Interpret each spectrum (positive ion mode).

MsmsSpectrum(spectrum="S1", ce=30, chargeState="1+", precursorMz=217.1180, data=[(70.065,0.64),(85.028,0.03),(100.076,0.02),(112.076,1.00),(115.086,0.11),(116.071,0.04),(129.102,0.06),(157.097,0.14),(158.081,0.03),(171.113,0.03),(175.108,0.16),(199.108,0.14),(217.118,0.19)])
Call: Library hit: 2,5-Bis(acetylamino)pentanoic acid; C9H16N2O4; [M+H]+; O=C(C)NCCCC(NC(C)=O)C(=O)O. Compound class: Organic acids and derivatives > Carboxylic acids and derivatives.
Peak assignments: m/z 70.065 C4H8N+ | m/z 85.028 C4H5O2+ | m/z 112.076 C6H10NO+ | m/z 115.086 C5H11N2O+ | m/z 116.071 C5H10NO2+ | m/z 129.102 C6H13N2O+ | m/z 157.097 C7H13N2O2+ | m/z 158.081 C7H12NO3+ | m/z 171.113 C8H15N2O2+ | m/z 175.108 C7H15N2O3+ | m/z 199.108 C9H15N2O3+ | m/z 217.118 precursor

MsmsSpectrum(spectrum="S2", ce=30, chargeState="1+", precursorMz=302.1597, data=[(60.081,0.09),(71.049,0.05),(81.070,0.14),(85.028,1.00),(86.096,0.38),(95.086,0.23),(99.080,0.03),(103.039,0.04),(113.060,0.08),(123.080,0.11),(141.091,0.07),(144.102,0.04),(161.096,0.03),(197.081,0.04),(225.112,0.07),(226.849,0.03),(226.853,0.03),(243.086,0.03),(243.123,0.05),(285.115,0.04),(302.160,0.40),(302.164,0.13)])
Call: [M+H]+ of CAR 7:2;O2, C14H23NO6 (rule-based lipid annotation).
Peak assignments: m/z 60.081 C3H10N+ | m/z 71.049 C4H7O+ | m/z 81.070 C6H9+ | m/z 85.028 C4H5O2+ | m/z 86.096 C5H12N+ | m/z 95.086 C7H11+ | m/z 103.039 C4H7O3+ | m/z 113.060 C6H9O2+ | m/z 123.080 C8H11O+ | m/z 141.091 C8H13O2+ | m/z 197.081 C10H13O4+ | m/z 225.112 C12H17O4+ | m/z 243.123 C12H19O5+ | m/z 302.160 precursor

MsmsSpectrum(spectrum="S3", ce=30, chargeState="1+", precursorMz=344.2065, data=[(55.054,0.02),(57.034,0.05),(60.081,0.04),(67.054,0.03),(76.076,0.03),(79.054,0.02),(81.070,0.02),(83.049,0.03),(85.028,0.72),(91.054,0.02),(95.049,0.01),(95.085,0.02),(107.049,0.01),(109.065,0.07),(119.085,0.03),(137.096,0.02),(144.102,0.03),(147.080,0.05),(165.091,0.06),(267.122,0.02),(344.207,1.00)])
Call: [M+H]+ of CAR 10:2;O2, C17H29NO6 (rule-based lipid annotation).
Peak assignments: m/z 57.034 C3H5O+ | m/z 60.081 C3H10N+ | m/z 85.028 C4H5O2+ | m/z 109.065 C7H9O+ | m/z 119.085 C9H11+ | m/z 144.102 C7H14NO2+ | m/z 147.080 C10H11O+ | m/z 165.091 C10H13O2+ | m/z 344.207 precursor

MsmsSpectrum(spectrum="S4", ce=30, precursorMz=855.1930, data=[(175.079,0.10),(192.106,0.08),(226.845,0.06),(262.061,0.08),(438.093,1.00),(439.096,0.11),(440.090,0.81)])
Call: Unassigned.

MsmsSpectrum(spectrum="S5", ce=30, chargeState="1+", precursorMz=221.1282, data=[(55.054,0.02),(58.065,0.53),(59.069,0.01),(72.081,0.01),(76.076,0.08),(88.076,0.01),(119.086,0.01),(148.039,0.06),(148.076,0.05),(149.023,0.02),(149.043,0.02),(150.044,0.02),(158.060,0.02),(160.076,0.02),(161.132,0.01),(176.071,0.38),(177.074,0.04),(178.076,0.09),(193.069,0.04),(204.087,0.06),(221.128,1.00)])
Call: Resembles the [M+H]+ spectrum of Bufotenine (CN(C)CCc1c[nH]c2ccc(O)cc12, m/z 205.1335); the precursor differs by +O. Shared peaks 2, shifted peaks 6. Ion C12H17N2O2+, neutral C12H16N2O2. Probably an extra oxygen (hydroxylated or oxidized form); the site is not known. The formula is firmer than the structure.
Peak assignments: m/z 58.065 C3H8N+ | m/z 72.081 C4H10N+ | m/z 88.076 C4H10NO+ | m/z 148.039 C8H6NO2+ | m/z 148.076 C9H10NO+ | m/z 158.060 C10H8NO+ | m/z 160.076 C10H10NO+ | m/z 176.071 C10H10NO2+ | m/z 221.128 precursor

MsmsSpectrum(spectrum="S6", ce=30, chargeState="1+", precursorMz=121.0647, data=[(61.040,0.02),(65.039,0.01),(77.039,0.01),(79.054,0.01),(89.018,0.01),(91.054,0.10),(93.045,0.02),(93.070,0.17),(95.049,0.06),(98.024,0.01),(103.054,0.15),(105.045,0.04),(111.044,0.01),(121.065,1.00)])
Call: Ion formula C8H9O+; adduct and structure open. Possibly formed in the source. Estimated probability 1.00.
Peak assignments: m/z 65.039 C5H5+ | m/z 77.039 C6H5+ | m/z 91.054 C7H7+ | m/z 93.070 C7H9+ | m/z 95.049 C6H7O+ | m/z 103.054 C8H7+ | m/z 121.065 precursor

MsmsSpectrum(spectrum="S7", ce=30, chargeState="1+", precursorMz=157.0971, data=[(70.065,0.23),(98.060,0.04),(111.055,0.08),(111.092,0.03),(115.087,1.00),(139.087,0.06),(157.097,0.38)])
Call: Ion formula C7H13N2O2+; adduct and structure open. Estimated probability 1.00.
Peak assignments: m/z 70.065 C4H8N+ | m/z 111.055 C5H7N2O+ | m/z 115.087 C5H11N2O+ | m/z 139.087 C7H11N2O+ | m/z 157.097 precursor

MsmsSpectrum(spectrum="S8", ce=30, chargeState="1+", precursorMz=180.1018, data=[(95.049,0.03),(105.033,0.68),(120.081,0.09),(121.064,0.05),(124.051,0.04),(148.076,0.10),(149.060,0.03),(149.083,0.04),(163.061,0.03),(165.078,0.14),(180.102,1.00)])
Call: Ion formula C10H14NO2+; adduct and structure open. Estimated probability 1.00.
Peak assignments: m/z 95.049 C6H7O+ | m/z 105.033 C7H5O+ | m/z 120.081 C8H10N+ | m/z 121.064 C8H9O+ | m/z 148.076 C9H10NO+ | m/z 149.060 C9H9O2+ | m/z 165.078 C9H11NO2+• | m/z 180.102 precursor

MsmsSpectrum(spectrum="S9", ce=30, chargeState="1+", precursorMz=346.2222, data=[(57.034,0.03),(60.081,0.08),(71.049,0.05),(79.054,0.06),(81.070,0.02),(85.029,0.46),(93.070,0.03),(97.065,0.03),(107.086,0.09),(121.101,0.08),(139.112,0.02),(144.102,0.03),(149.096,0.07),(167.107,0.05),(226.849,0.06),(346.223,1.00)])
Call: Lipid: CAR 10:1;O2 (C17H31NO6, [M+H]+). The places of the oxygens and of any double bond are not determined.
Peak assignments: m/z 57.034 C3H5O+ | m/z 60.081 C3H10N+ | m/z 71.049 C4H7O+ | m/z 79.054 C6H7+ | m/z 81.070 C6H9+ | m/z 85.029 C4H5O2+ | m/z 93.070 C7H9+ | m/z 97.065 C6H9O+ | m/z 107.086 C8H11+ | m/z 121.101 C9H13+ | m/z 139.112 C9H15O+ | m/z 144.102 C7H14NO2+ | m/z 149.096 C10H13O+ | m/z 167.107 C10H15O2+ | m/z 346.223 precursor

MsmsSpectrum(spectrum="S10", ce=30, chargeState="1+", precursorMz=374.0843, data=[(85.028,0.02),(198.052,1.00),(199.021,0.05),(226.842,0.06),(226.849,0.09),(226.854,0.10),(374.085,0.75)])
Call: Likely formula C16H17NO8 ([M+Na]+, ion C16H17NNaO8+). This ion alone may not settle the call. Estimated probability 0.93.
Peak assignments: m/z 198.052 C10H9NNaO2+ | m/z 199.021 C6H8NaO6+ | m/z 374.085 precursor

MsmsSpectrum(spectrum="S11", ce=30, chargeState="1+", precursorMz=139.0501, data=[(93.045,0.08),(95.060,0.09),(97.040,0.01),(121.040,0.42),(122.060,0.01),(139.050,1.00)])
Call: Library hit: Urocanic acid; C6H6N2O2; [M+H]+; O=C(O)C=Cc1cnc[nH]1.
Peak assignments: m/z 93.045 C5H5N2+ | m/z 95.060 C5H7N2+ | m/z 97.040 C4H5N2O+ | m/z 121.040 C6H5N2O+ | m/z 139.050 precursor

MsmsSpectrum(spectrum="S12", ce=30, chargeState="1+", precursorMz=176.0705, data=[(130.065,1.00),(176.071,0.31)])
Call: Likely formula C10H9NO2 ([M+H]+, ion C10H10NO2+). Estimated probability 0.96.
Peak assignments: m/z 130.065 C9H8N+ | m/z 176.071 precursor

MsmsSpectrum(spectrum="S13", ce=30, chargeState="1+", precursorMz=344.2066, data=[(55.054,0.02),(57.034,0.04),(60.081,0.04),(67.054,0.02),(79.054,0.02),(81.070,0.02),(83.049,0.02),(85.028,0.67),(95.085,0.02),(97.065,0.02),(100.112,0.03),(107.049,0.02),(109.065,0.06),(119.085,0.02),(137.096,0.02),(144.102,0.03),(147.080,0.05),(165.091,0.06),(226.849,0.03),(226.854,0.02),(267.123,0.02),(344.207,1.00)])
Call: CAR 10:2;O2, C17H29NO6, [M+H]+; acylcarnitine by its class-specific fragments. The places of the oxygens and of any double bond are not determined.
Peak assignments: m/z 57.034 C3H5O+ | m/z 60.081 C3H10N+ | m/z 85.028 C4H5O2+ | m/z 100.112 C6H14N+ | m/z 109.065 C7H9O+ | m/z 144.102 C7H14NO2+ | m/z 147.080 C10H11O+ | m/z 165.091 C10H13O2+ | m/z 344.207 precursor

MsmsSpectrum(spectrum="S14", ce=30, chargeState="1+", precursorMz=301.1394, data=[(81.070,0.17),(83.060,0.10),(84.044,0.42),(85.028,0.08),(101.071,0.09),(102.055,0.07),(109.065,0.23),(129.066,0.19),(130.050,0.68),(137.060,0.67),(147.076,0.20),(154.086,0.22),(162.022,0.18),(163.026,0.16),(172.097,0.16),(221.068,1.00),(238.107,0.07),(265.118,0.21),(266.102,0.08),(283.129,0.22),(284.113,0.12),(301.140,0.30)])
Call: Likely formula C13H20N2O6 ([M+H]+, ion C13H21N2O6+). Class: Carboxylic acids and derivatives. Estimated probability 0.88.
Peak assignments: m/z 81.070 C6H9+ | m/z 83.060 C4H7N2+ | m/z 84.044 C4H6NO+ | m/z 85.028 C4H5O2+ | m/z 101.071 C4H9N2O+ | m/z 102.055 C4H8NO2+ | m/z 109.065 C7H9O+ | m/z 129.066 C5H9N2O2+ | m/z 130.050 C5H8NO3+ | m/z 137.060 C8H9O2+ | m/z 147.076 C5H11N2O3+ | m/z 154.086 C8H12NO2+ | m/z 163.026 C8H5NO3+• | m/z 172.097 C8H14NO3+ | m/z 221.068 C11H11NO4+• | m/z 238.107 C12H16NO4+ | m/z 265.118 C13H17N2O4+ | m/z 266.102 C13H16NO5+ | m/z 283.129 C13H19N2O5+ | m/z 284.113 C13H18NO6+ | m/z 301.140 precursor

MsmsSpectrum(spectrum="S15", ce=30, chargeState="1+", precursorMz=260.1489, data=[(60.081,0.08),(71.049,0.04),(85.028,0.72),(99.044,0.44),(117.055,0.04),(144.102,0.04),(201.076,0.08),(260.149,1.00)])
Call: Level 3: CAR 5:1;O | C12H21NO5 | [M+H]+.
Peak assignments: m/z 60.081 C3H10N+ | m/z 71.049 C4H7O+ | m/z 85.028 C4H5O2+ | m/z 99.044 C5H7O2+ | m/z 117.055 C5H9O3+ | m/z 144.102 C7H14NO2+ | m/z 201.076 C9H13O5+ | m/z 260.149 precursor

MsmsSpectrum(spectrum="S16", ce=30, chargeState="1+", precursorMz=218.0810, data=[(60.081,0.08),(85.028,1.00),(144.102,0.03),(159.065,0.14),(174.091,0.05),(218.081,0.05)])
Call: Best ion formula, uncertain: C12H12NO3+. Estimated probability 0.68.
Peak assignments: m/z 85.028 C4H5O2+ | m/z 174.091 C11H12NO+ | m/z 218.081 precursor

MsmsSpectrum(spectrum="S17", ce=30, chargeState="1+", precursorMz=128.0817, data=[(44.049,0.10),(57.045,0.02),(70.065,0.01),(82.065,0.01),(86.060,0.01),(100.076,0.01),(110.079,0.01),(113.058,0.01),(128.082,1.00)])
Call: Ion formula C5H10N3O+; adduct and structure open. Estimated probability 0.98.
Peak assignments: m/z 44.049 C2H6N+ | m/z 57.045 C2H5N2+ | m/z 70.065 C4H8N+ | m/z 86.060 C4H8NO+ | m/z 128.082 precursor

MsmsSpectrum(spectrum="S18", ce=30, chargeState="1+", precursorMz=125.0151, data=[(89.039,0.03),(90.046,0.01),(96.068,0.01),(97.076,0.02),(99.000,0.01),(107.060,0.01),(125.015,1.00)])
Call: Ion formula C7H6Cl+; adduct and structure open. Estimated probability 0.94.
Chance of each structure: 19% 4-chloro-2-methylphenol, Cc1cc(Cl)ccc1O as [M+H-H2O]+ | 7% 1-chlorohept-1-en-3,5-diyne, CC#CC#CC=CCl as [M+H]+ | 4% (2-chlorophenyl)methanol, OCc1ccccc1Cl as [M+H-H2O]+ | 70% other
Peak assignments: m/z 89.039 C7H5+ | m/z 90.046 C7H6+• | m/z 99.000 C5H4Cl+ | m/z 125.015 precursor

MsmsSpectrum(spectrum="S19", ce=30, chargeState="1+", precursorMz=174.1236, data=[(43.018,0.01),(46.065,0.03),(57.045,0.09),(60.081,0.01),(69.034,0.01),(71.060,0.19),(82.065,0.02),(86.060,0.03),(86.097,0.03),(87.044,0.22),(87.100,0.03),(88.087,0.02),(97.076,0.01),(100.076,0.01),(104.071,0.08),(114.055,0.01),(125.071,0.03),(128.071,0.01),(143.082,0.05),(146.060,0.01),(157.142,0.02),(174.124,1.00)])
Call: Likely formula C7H15N3O2 ([M+H]+, ion C7H16N3O2+). Class: Carboxylic acids and derivatives. Estimated probability 0.97.
Chance of each structure for C7H15N3O2 [M+H]+: 21% CN=C(NC)NCCCC(=O)O (in silico) | 79% other
Peak assignments: m/z 46.065 C2H8N+ | m/z 57.045 C2H5N2+ | m/z 60.081 C3H10N+ | m/z 71.060 C3H7N2+ | m/z 82.065 C5H8N+ | m/z 86.060 C4H8NO+ | m/z 86.097 C5H12N+ | m/z 87.044 C4H7O2+ | m/z 88.087 C3H10N3+ | m/z 97.076 C5H9N2+ | m/z 100.076 C5H10NO+ | m/z 104.071 C4H10NO2+ | m/z 114.055 C5H8NO2+ | m/z 125.071 C6H9N2O+ | m/z 128.071 C6H10NO2+ | m/z 143.082 C6H11N2O2+ | m/z 174.124 precursor

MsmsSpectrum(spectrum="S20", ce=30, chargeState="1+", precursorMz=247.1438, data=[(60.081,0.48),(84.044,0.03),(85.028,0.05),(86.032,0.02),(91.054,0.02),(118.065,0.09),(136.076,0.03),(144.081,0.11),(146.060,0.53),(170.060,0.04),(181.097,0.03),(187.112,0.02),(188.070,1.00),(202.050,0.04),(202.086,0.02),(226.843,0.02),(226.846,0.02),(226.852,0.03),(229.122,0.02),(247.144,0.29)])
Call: C14H18N2O2, seen as [M+H]+. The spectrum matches Hypaphorine, C[N+](C)(C)C(Cc1c[nH]c2ccccc12)C(=O)[O-] (MSI level 2).
Peak assignments: m/z 60.081 C3H10N+ protonated trimethylamine | m/z 118.065 C8H8N+ (piece *c1c[nH]c2ccccc12) | m/z 144.081 C10H10N+ | m/z 146.060 C9H8NO+ | m/z 170.060 C11H8NO+ | m/z 188.070 C11H10NO2+ | m/z 247.144 precursor

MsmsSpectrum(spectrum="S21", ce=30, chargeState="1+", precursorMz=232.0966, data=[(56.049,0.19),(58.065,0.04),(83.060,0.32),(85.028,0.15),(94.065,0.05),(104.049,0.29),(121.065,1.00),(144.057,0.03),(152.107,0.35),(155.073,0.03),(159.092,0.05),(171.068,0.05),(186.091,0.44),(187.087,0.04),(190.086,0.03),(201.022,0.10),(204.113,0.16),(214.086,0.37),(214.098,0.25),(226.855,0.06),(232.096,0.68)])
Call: Ion formula C13H14NO3+; adduct and structure open. Estimated probability 0.99.
Peak assignments: m/z 56.049 C3H6N+ | m/z 85.028 C4H5O2+ | m/z 94.065 C6H8N+ | m/z 104.049 C7H6N+ | m/z 121.065 C8H9O+ | m/z 186.091 C12H12NO+ | m/z 214.086 C13H12NO2+ | m/z 232.096 precursor

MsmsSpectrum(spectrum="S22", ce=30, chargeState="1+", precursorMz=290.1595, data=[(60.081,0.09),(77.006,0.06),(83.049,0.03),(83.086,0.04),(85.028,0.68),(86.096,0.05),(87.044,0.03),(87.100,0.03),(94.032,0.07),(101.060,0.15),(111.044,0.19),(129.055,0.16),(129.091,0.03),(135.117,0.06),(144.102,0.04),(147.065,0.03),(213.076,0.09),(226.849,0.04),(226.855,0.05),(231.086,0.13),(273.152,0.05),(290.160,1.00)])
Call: Fragments are those of a acylcarnitine. Mass fits CAR 6:1;O2, C13H23NO6, as [M+H]+.
Peak assignments: m/z 60.081 C3H10N+ | m/z 83.049 C5H7O+ | m/z 83.086 C6H11+ | m/z 85.028 C4H5O2+ | m/z 86.096 C5H12N+ | m/z 87.044 C4H7O2+ | m/z 101.060 C5H9O2+ | m/z 111.044 C6H7O2+ | m/z 129.055 C6H9O3+ | m/z 129.091 C7H13O2+ | m/z 135.117 C10H15+ | m/z 144.102 C7H14NO2+ | m/z 213.076 C10H13O5+ | m/z 231.086 C10H15O6+ | m/z 290.160 precursor

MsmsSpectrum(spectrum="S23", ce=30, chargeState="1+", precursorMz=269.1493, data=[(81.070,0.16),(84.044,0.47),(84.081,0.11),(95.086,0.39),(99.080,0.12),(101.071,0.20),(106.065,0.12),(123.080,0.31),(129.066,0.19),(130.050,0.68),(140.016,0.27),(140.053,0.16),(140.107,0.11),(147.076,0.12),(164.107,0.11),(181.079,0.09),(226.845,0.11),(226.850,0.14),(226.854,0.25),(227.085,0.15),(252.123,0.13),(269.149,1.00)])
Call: Ion formula C13H21N2O4+; adduct and structure open. Estimated probability 0.99.
Peak assignments: m/z 81.070 C6H9+ | m/z 84.044 C4H6NO+ | m/z 84.081 C5H10N+ | m/z 95.086 C7H11+ | m/z 99.080 C6H11O+ | m/z 101.071 C4H9N2O+ | m/z 106.065 C7H8N+ | m/z 123.080 C8H11O+ | m/z 129.066 C5H9N2O2+ | m/z 130.050 C5H8NO3+ | m/z 140.107 C8H14NO+ | m/z 147.076 C5H11N2O3+ | m/z 164.107 C10H14NO+ | m/z 252.123 C13H18NO4+ | m/z 269.149 precursor

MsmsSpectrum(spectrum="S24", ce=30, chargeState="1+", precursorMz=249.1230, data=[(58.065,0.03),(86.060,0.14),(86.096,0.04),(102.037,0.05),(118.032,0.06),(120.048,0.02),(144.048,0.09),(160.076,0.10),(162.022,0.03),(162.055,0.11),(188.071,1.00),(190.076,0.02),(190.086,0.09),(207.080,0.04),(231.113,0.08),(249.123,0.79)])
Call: Likely formula C13H16N2O3 ([M+H]+, ion C13H17N2O3+). Estimated probability 0.87.
Peak assignments: m/z 86.060 C4H8NO+ | m/z 86.096 C5H12N+ | m/z 160.076 C10H10NO+ | m/z 162.055 C9H8NO2+ | m/z 188.071 C11H10NO2+ | m/z 190.086 C11H12NO2+ | m/z 231.113 C13H15N2O2+ | m/z 249.123 precursor

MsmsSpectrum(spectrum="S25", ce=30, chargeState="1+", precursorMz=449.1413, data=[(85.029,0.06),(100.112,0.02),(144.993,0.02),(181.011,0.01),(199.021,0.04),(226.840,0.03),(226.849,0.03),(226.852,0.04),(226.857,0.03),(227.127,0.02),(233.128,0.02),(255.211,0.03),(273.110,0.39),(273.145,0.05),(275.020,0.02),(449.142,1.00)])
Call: Likely formula C20H26O10 ([M+Na]+, ion C20H26NaO10+). Estimated probability 0.91.
Peak assignments: m/z 85.029 C4H5O2+ | m/z 199.021 C6H8NaO6+ | m/z 227.127 C12H19O4+ | m/z 273.110 C14H18NaO4+ | m/z 449.142 precursor
